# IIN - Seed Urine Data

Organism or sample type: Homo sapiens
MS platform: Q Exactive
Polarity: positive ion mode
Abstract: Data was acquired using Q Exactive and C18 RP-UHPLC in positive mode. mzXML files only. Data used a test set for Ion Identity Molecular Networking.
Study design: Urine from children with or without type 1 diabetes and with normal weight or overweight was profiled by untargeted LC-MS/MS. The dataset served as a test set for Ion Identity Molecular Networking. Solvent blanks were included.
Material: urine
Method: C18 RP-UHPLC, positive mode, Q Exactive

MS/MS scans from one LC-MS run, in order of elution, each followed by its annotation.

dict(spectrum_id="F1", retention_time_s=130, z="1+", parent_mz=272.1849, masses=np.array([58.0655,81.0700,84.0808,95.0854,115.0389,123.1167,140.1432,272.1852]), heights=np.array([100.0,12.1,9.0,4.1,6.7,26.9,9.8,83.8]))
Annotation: Likely formula C14H25NO4 ([M+H]+, ion C14H26NO4+). Class: Fatty Acyls. Estimated probability 0.94.
Structure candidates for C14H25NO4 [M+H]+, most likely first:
COC(=O)CCC(=O)OC1CC(C)(C)NC(C)(C)C1 (0.25)
CC1(C)CC(OC(=O)CCCC(=O)O)CC(C)(C)N1 (0.23)
CC(CC(=O)OC1CC(C)(C)NC(C)(C)C1)C(=O)O (0.04)
none of these (0.48)

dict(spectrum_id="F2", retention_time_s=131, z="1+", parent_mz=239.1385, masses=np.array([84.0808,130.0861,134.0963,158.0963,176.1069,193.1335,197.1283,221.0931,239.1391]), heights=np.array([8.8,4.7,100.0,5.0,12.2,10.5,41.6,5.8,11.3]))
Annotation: Likely formula C12H18N2O3 ([M+H]+, ion C12H19N2O3+). Estimated probability 0.99.
Structure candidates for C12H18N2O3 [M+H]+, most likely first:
CC(=O)NC(CCCCn1cccc1)C(=O)O (in silico) (0.13)
CC(=O)c1cccn1CCCCC(N)C(=O)O (in silico) (0.06)
none of these (0.81)

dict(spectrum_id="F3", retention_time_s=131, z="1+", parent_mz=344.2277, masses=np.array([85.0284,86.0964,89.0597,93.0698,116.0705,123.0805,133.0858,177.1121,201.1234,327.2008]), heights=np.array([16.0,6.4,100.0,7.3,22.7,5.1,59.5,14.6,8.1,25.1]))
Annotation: Ion formula C14H34NO8+; adduct and structure open. Estimated probability 1.00.

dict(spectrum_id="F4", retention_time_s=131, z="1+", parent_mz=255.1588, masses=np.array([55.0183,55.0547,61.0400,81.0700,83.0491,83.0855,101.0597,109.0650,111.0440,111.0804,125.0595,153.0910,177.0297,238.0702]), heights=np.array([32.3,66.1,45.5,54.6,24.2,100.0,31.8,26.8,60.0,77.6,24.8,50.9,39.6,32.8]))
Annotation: Ion formula C14H23O4+; adduct and structure open. Estimated probability 0.97.

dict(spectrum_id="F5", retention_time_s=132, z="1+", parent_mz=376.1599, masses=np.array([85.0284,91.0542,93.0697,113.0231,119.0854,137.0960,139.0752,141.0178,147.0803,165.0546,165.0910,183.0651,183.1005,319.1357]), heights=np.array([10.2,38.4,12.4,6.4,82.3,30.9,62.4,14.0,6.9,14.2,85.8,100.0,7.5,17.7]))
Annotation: Likely formula C16H22O9 ([M+NH4]+, ion C16H26NO9+). Estimated probability 0.95.

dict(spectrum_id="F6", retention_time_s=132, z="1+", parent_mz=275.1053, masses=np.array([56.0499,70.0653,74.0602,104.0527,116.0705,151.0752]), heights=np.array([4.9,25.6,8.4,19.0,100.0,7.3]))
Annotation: Likely formula C11H18N2O4S ([M+H]+, ion C11H19N2O4S+). Estimated probability 0.98.
Structure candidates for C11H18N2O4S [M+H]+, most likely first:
CSCCC(NC=O)C(=O)N1CCCC1C(=O)O (in silico) (0.23)
none of these (0.77)

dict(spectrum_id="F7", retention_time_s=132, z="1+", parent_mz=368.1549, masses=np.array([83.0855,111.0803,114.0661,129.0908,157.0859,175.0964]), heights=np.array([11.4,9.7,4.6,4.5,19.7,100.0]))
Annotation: Likely formula C14H22O10 ([M+NH4]+, ion C14H26NO10+). Estimated probability 0.99.
Structure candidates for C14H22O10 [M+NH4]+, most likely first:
O=C(O)CCCCCCC(=O)OC1OC(C(=O)O)C(O)C(O)C1O (in silico) (0.16)
none of these (0.84)

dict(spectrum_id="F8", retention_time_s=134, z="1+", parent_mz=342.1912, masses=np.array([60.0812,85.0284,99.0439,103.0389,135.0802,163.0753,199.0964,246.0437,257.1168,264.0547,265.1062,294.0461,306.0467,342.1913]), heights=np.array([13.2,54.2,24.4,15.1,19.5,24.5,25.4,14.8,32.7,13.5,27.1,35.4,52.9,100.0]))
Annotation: [M+H]+ of CAR 10:3;O2, C17H27NO6 (rule-based lipid annotation).

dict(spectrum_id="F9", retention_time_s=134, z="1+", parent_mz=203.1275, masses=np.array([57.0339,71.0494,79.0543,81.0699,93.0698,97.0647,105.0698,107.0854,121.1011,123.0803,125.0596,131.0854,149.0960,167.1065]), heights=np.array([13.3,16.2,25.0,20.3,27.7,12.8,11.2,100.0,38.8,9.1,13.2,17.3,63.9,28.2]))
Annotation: Likely formula C10H18O4 ([M+H]+, ion C10H19O4+). Estimated probability 0.96.

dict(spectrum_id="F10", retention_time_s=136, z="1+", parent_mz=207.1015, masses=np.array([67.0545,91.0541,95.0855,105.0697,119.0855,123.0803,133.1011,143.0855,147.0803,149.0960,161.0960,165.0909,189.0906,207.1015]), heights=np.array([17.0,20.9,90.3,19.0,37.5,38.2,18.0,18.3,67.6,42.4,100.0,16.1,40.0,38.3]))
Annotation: Ion formula C12H15O3+; adduct and structure open. Estimated probability 0.99.

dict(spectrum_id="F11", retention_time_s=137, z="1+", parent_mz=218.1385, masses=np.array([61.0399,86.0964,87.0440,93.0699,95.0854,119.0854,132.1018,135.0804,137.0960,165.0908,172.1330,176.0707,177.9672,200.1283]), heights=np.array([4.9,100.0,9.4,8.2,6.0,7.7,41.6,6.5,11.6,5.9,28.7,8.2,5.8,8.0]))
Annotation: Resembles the [M+H]+ spectrum of C4:0 N-Acyl Leucine (CCCC(=O)NC(CC(C)C)C(=O)O, m/z 202.1438); the precursor differs by +O. 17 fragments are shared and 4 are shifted. Ion C10H20NO4+, neutral C10H19NO4. The formula is firmer than the structure.

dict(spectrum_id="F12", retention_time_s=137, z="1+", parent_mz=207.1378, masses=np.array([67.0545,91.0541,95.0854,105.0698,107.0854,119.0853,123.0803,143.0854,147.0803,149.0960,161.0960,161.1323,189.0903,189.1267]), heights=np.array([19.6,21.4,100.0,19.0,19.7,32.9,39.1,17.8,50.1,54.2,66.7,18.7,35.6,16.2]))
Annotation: Ion formula C13H19O2+; adduct and structure open. Estimated probability 1.00.

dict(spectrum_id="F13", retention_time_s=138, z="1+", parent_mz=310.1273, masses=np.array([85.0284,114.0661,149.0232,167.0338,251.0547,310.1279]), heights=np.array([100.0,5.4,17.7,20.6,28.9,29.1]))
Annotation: Ion formula C15H20NO6+; adduct and structure open. Estimated probability 0.94.

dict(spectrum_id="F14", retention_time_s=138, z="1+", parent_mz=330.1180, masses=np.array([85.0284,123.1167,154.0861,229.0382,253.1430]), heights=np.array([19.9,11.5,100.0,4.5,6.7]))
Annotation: Likely formula C14H19NO8 ([M+H]+, ion C14H20NO8+). Estimated probability 0.92.

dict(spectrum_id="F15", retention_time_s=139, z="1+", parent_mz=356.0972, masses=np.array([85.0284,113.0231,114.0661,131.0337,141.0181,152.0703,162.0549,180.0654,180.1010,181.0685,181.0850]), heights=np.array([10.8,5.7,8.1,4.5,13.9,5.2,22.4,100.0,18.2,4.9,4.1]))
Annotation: Ion formula C15H18NO9+; adduct and structure open. Estimated probability 1.00.

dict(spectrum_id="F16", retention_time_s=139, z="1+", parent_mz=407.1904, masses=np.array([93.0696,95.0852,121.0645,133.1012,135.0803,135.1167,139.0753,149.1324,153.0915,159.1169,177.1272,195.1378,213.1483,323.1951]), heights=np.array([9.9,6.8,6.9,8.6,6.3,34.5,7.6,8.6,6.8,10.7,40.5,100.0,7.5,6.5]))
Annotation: Ion formula C18H31O10+; adduct and structure open. Estimated probability 0.94.

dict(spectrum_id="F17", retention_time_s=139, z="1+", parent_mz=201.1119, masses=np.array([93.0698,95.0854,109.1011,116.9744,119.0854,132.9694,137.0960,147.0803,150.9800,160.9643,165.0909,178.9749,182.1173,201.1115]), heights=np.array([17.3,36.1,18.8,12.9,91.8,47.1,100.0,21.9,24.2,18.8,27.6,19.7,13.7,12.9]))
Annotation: Likely formula C10H16O4 ([M+H]+, ion C10H17O4+). Estimated probability 0.93.

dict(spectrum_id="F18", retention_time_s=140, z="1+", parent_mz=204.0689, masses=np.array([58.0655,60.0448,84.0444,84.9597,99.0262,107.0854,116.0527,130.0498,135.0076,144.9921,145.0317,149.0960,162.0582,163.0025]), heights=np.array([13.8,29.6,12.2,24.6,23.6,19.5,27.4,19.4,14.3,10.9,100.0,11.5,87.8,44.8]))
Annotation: Likely formula C8H13NO3S ([M+H]+, ion C8H14NO3S+). Estimated probability 0.94.
Structure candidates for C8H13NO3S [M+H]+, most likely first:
3-acetyl-2-ethyl-1,3-thiazolidine-4-carboxylic acid, CCC1SCC(C(=O)O)N1C(C)=O (0.18)
N-acetyl-S-allylcysteine, C=CCSCC(NC(C)=O)C(=O)O (0.12)
none of these (0.70)

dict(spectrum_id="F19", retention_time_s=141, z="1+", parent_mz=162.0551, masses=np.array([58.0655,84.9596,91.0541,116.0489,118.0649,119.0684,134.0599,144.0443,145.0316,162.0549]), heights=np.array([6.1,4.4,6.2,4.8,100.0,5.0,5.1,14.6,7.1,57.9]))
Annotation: Ion formula C9H8NO2+; adduct and structure open. Estimated probability 1.00.

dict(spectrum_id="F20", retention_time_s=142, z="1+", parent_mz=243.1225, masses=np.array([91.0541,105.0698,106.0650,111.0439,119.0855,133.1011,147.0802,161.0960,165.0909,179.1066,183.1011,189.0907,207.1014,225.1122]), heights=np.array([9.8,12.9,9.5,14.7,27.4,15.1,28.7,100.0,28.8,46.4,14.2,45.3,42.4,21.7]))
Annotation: Ion formula C12H19O5+; adduct and structure open. Estimated probability 1.00.

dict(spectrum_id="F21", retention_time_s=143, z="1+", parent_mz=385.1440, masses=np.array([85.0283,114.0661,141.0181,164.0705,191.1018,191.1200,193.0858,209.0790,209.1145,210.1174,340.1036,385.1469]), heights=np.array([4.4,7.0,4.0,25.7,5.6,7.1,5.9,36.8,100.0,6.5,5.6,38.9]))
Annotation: Likely formula C16H26O9 ([M+Na]+, ion C16H26NaO9+). Estimated probability 0.91.

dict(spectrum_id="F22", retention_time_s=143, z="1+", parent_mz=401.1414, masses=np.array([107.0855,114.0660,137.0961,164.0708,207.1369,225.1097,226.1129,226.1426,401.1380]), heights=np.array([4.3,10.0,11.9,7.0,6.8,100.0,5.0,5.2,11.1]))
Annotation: Likely formula C16H26O10 ([M+Na]+, ion C16H26NaO10+). This ion alone may not settle the call. Estimated probability 0.92.

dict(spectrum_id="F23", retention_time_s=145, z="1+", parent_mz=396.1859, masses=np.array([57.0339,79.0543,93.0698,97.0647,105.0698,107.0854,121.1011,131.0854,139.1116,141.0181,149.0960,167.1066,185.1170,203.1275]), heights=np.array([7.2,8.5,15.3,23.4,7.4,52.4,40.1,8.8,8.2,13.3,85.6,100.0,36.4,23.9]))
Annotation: Likely formula C16H26O10 ([M+NH4]+, ion C16H30NO10+). Estimated probability 0.99.

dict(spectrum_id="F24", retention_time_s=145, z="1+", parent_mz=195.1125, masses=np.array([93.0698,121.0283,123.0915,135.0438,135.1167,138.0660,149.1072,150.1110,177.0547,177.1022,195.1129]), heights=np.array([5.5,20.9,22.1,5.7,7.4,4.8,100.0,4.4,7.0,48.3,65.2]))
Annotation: Likely formula C10H14N2O2 ([M+H]+, ion C10H15N2O2+). Estimated probability 0.86.

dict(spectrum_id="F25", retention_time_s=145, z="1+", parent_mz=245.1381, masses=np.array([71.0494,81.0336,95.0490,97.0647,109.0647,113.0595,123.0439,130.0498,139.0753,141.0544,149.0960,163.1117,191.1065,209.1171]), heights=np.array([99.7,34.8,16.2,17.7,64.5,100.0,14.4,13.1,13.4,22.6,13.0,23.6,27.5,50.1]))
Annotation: Likely formula C12H20O5 ([M+H]+, ion C12H21O5+). Estimated probability 0.89.

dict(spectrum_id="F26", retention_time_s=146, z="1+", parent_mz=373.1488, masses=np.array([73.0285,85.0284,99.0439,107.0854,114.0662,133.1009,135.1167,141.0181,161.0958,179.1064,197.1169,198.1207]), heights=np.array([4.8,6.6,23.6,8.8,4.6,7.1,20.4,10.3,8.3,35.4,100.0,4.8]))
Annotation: Likely formula C17H24O9 ([M+H]+, ion C17H25O9+). Estimated probability 0.98.
Structure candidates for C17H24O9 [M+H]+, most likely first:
CC1(C)CC(OC2OC(C(=O)O)C(O)C(O)C2O)CC2(C)OC(=O)C=C12 (in silico) (0.18)
none of these (0.82)

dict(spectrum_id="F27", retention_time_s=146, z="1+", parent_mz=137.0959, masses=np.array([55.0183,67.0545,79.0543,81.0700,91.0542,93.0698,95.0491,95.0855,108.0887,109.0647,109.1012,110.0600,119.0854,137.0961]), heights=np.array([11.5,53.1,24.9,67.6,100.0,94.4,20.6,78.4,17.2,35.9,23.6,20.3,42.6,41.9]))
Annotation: Ion formula C9H13O+; adduct and structure open. Estimated probability 1.00.

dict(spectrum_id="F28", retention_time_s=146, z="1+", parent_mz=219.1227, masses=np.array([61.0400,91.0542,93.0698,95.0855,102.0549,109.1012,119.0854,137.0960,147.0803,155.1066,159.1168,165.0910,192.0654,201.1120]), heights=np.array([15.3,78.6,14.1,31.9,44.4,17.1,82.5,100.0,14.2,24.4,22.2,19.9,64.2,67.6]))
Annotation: Likely formula C10H18O5 ([M+H]+, ion C10H19O5+). Estimated probability 0.98.

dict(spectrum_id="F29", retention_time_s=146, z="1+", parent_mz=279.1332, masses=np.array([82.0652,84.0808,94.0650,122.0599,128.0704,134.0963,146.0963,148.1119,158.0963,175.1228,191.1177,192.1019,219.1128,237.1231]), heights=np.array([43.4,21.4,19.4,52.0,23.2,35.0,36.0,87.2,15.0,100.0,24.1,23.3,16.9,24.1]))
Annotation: Best ion formula, uncertain: C14H19N2O4+. Estimated probability 0.52.

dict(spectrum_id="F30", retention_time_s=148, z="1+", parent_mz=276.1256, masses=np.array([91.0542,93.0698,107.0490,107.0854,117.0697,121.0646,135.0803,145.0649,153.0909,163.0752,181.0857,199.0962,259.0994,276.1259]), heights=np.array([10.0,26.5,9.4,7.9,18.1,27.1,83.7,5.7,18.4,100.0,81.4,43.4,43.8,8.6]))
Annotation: Ion formula C12H22NO4S+; adduct and structure open. Estimated probability 0.99.
